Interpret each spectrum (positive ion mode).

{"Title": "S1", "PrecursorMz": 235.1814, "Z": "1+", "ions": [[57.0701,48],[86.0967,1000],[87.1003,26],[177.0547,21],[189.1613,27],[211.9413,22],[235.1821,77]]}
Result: Likely formula C14H22N2O ([M+H]+, ion C14H23N2O+). Likely class: Benzene and substituted derivatives. Estimated probability 0.94. Retention time: 277 s. CE 30.

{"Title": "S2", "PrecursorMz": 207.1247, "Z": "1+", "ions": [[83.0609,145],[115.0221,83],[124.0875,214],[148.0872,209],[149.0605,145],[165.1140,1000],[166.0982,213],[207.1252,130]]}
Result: Peaks explained: 166.0982 C8H12N3O+, 165.1140 C8H13N4+, 124.0875 C6H10N3+. Likely formula C10H14N4O ([M+H]+, ion C10H15N4O+). Estimated probability 0.80. Retention time: 282 s. CE 30.

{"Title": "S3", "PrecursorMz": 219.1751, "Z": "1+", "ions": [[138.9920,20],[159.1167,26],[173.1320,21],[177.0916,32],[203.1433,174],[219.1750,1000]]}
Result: Ion formula C15H23O+; adduct and structure open. Estimated probability 0.99. Retention time: 279 s. CE 30.

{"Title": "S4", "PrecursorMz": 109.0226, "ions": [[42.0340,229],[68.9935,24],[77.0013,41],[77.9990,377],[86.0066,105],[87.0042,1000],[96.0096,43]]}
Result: No annotation. Retention time: 280 s. CE 30.

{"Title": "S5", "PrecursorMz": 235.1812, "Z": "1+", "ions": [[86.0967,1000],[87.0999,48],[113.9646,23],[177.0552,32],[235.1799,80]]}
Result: Likely formula C14H22N2O ([M+H]+, ion C14H23N2O+). Estimated probability 0.94. Retention time: 281 s. CE 30.

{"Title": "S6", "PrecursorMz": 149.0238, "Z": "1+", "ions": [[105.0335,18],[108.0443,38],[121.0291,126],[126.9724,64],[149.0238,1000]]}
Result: Ion formula C8H5O3+; adduct and structure open. May be an in-source fragment. Estimated probability 0.99. Retention time: 279 s. CE 30.

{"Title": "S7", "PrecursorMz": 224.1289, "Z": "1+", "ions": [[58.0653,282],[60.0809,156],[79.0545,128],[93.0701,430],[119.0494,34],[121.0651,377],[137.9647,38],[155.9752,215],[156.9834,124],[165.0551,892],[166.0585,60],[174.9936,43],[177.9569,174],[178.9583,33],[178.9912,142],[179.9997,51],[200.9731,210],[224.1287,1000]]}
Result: Ion formula C12H18NO3+; adduct and structure open. Estimated probability 1.00. Retention time: 276 s. CE 30.

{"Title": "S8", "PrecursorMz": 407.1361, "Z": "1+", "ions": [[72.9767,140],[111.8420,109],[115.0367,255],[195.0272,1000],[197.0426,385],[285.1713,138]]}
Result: No confident match or formula. Retention time: 279 s. CE 30.

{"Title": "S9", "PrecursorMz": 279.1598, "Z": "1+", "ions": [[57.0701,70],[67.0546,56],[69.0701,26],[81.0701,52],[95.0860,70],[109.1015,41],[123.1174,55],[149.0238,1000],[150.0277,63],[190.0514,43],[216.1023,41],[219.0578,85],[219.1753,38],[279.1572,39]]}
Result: [M+H]+ of C16H22O4. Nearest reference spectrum Dibutyl phthalate, CCCCOC(=O)c1ccccc1C(=O)OCCCC; the fit is partial, so an isomer is as likely. Ambiguous: Diisobutyl phthalate (CC(C)COC(=O)c1ccccc1C(=O)OCC(C)C) fits too. Retention time: 280 s. CE 30.

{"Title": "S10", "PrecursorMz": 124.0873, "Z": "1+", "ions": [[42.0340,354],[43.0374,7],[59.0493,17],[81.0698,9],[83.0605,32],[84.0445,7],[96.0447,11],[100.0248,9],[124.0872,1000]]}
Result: Ion formula C6H10N3+; adduct and structure open. Estimated probability 0.98. Retention time: 279 s. CE 30.

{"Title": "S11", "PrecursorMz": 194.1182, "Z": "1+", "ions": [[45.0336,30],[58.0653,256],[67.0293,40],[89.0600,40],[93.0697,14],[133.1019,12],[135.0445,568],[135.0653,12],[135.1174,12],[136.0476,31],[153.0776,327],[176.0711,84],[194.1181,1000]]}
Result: Ion formula C11H16NO2+; adduct and structure open. Estimated probability 0.99. Retention time: 282 s. CE 30.

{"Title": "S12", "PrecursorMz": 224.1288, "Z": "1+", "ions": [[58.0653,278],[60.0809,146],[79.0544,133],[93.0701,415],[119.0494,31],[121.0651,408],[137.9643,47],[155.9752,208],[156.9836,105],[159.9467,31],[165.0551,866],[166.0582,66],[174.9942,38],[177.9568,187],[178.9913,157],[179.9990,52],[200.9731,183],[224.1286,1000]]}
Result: Main product ions: 165.0551 C9H9O3+, 93.0701 C7H9+. Ion formula C12H18NO3+; adduct and structure open. Estimated probability 1.00. Retention time: 281 s. CE 30.

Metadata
MS platform: Thermo Orbitrap Exploris 120
Sample metadata: material: sterilized milk culture; group: thermophile; method: positive ion mode; strain: isolate FR1; treatment: thermophilic isolate inoculated, 55 C for 48 hours; chromatography: Reversed phase; ACQUITY UPLC HSS T3 (150 x 2.1mm,1.8um)
Study: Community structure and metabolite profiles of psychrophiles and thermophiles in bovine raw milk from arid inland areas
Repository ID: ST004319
